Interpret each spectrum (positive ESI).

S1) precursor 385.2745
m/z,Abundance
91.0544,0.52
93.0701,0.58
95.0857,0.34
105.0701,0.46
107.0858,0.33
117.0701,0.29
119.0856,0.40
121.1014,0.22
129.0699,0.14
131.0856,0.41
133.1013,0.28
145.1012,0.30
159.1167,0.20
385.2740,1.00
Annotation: The ion is C25H37O3+. It comes off at 3.0 min.
Assigned peaks: 91.0544 C7H7+ | 93.0701 C7H9+ | 95.0857 C7H11+ | 105.0701 C8H9+ | 107.0858 C8H11+ | 117.0701 C9H9+ | 119.0856 C9H11+ | 121.1014 C9H13+ | 129.0699 C10H9+ | 131.0856 C10H11+ | 133.1013 C10H13+ | 145.1012 C11H13+ | 159.1167 C12H15+ | 385.2740 precursor

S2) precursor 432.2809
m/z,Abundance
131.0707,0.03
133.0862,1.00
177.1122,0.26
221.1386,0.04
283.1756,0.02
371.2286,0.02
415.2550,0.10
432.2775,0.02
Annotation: Nonaethylene glycol, OCCOCCOCCOCCOCCOCCOCCOCCOCCO or a close isomer (C18H38O10, [M+NH4]+). Class: Organooxygen compounds. It comes off at 2.8 min.
Chance of each structure for C18H38O10 [M+NH4]+: Nonaethylene glycol, OCCOCCOCCOCCOCCOCCOCCOCCOCCO: 46% | not listed: 54%
Assigned peaks: 133.0862 C6H13O3+ | 177.1122 C8H17O4+ | 415.2550 C18H39O10+ loss of NH3 | 432.2775 precursor

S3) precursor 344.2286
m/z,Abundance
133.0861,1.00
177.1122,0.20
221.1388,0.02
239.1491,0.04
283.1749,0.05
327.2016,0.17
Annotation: C14H30O8, seen as [M+NH4]+; assigned to heptaethylene glycol, OCCOCCOCCOCCOCCOCCOCCO. Class: Organooxygen compounds. It comes off at 3.0 min.
Chance of each structure for C14H30O8 [M+NH4]+: heptaethylene glycol, OCCOCCOCCOCCOCCOCCOCCO: 99% | not listed: 1%
Assigned peaks: 133.0861 C6H13O3+ (*CCOCCOCCO) | 177.1122 C8H17O4+ (*CCOCCOCCOCCO) | 239.1491 C10H23O6+ (*OCCOCCOCCOCCOCCO) | 283.1749 C12H27O7+ (*OCCOCCOCCOCCOCCOCCO) | 327.2016 C14H31O8+ loss of NH3

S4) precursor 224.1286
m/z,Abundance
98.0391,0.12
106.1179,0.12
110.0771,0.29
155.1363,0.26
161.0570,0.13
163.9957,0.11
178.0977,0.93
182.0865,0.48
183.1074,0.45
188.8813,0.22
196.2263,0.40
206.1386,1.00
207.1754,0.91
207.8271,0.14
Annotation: Unassigned. It comes off at 1.6 min.

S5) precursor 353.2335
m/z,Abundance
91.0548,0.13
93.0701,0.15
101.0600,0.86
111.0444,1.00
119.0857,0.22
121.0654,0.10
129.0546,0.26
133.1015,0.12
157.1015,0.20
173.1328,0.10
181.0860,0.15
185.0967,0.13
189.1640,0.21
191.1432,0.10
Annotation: Best ion formula, uncertain: C20H33O5+. It comes off at 3.8 min.
Assigned peaks: 91.0548 C7H7+ | 93.0701 C7H9+ | 101.0600 C5H9O2+ | 111.0444 C6H7O2+ | 119.0857 C9H11+ | 121.0654 C8H9O+ | 129.0546 C6H9O3+ | 133.1015 C10H13+ | 157.1015 C12H13+ | 173.1328 C13H17+ | 181.0860 C10H13O3+ | 185.0967 C13H13O+ | 189.1640 C14H21+ | 191.1432 C13H19O+

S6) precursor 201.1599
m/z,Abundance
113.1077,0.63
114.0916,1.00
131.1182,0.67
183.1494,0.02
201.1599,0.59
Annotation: Ion C10H21N2O2+, likely [M+H]+ of C10H20N2O2; structure open. It comes off at 3.9 min.
Assigned peaks: 113.1077 C6H13N2+ loss of C4H8O2 | 114.0916 C6H12NO+ loss of C4H9NO | 131.1182 C6H15N2O+ loss of C4H6O | 201.1599 precursor

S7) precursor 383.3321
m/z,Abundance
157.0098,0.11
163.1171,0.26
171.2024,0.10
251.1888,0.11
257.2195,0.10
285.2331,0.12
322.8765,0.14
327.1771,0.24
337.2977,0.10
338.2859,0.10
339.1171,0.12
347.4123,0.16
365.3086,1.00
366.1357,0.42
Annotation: Not annotated. It comes off at 2.3 min.

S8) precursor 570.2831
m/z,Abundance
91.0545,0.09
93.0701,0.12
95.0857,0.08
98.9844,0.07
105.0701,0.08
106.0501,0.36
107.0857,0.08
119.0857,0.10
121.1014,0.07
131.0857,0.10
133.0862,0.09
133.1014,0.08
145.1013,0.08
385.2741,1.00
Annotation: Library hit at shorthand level: LPS 22:6 | C28H44NO9P | [M+H]+. (lysophosphatidylserine). It comes off at 2.7 min.
Assigned peaks: 91.0545 C7H7+ | 93.0701 C7H9+ | 95.0857 C7H11+ | 98.9844 H4O4P+ | 105.0701 C8H9+ | 106.0501 C3H8NO3+ | 107.0857 C8H11+ | 119.0857 C9H11+ | 121.1014 C9H13+ | 131.0857 C10H11+ | 133.1014 C10H13+ | 145.1013 C11H13+

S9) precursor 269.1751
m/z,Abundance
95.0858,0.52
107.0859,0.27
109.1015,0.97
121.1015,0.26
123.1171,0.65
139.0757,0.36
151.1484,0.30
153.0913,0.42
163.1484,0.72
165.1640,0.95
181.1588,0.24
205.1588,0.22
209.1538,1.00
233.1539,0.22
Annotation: The ion is C15H25O4+. It comes off at 2.7 min.
Assigned peaks: 95.0858 C7H11+ | 107.0859 C8H11+ | 109.1015 C8H13+ | 121.1015 C9H13+ | 123.1171 C9H15+ | 139.0757 C8H11O2+ | 151.1484 C11H19+ | 153.0913 C9H13O2+ | 163.1484 C12H19+ | 165.1640 C12H21+ | 181.1588 C12H21O+ loss of C3H4O3 | 205.1588 C14H21O+ loss of CH2O2 + H2O | 209.1538 C13H21O2+ loss of C2H4O2 | 233.1539 C15H21O2+ loss of 2 H2O

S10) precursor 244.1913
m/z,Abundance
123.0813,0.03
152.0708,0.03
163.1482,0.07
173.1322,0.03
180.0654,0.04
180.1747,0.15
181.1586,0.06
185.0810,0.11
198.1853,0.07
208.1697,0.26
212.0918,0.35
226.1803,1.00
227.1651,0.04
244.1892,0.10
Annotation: Ion C13H26NO3+, likely [M+H]+ of C13H25NO3; structure open. It comes off at 3.8 min.
Assigned peaks: 163.1482 C12H19+ loss of CH7NO3 | 180.1747 C12H22N+ loss of CH2O2 + H2O | 181.1586 C12H21O+ loss of CH5NO2 | 198.1853 C12H24NO+ loss of CH2O2 | 208.1697 C13H22NO+ loss of 2 H2O | 226.1803 C13H24NO2+ loss of H2O | 244.1892 precursor

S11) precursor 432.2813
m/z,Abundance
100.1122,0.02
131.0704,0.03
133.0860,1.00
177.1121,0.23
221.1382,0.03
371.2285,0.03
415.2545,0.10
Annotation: Nonaethylene glycol, OCCOCCOCCOCCOCCOCCOCCOCCOCCO or a close isomer (C18H38O10, [M+NH4]+). Class: Organooxygen compounds. It comes off at 3.8 min.
Chance of each structure for C18H38O10 [M+NH4]+: Nonaethylene glycol, OCCOCCOCCOCCOCCOCCOCCOCCOCCO: 46% | not listed: 54%
Assigned peaks: 133.0860 C6H13O3+ | 177.1121 C8H17O4+ | 415.2545 C18H39O10+ loss of NH3

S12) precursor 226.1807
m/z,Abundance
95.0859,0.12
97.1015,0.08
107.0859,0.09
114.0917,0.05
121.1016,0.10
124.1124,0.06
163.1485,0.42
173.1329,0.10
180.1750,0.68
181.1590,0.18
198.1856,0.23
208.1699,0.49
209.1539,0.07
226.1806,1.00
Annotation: The ion is C13H24NO2+. It comes off at 3.8 min.
Assigned peaks: 95.0859 C7H11+ | 97.1015 C7H13+ | 107.0859 C8H11+ | 114.0917 C6H12NO+ | 121.1016 C9H13+ | 124.1124 C8H14N+ | 163.1485 C12H19+ loss of CH5NO2 | 173.1329 C13H17+ loss of 2 H2O + NH3 | 180.1750 C12H22N+ loss of CH2O2 | 181.1590 C12H21O+ loss of CH3NO | 198.1856 C12H24NO+ loss of CO | 208.1699 C13H22NO+ loss of H2O | 209.1539 C13H21O2+ loss of NH3 | 226.1806 precursor

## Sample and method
Species: Mus musculus; MERS coronavirus
Acquired on: LTQ Orbitrap Velos
Material: lung
Strain: C57BL/6J-hDPP4
Time: day 2
Dose: 5x10^4 pfu
Treatment: icMERS-CoV MA1 infection, 5x10^4 pfu
Method: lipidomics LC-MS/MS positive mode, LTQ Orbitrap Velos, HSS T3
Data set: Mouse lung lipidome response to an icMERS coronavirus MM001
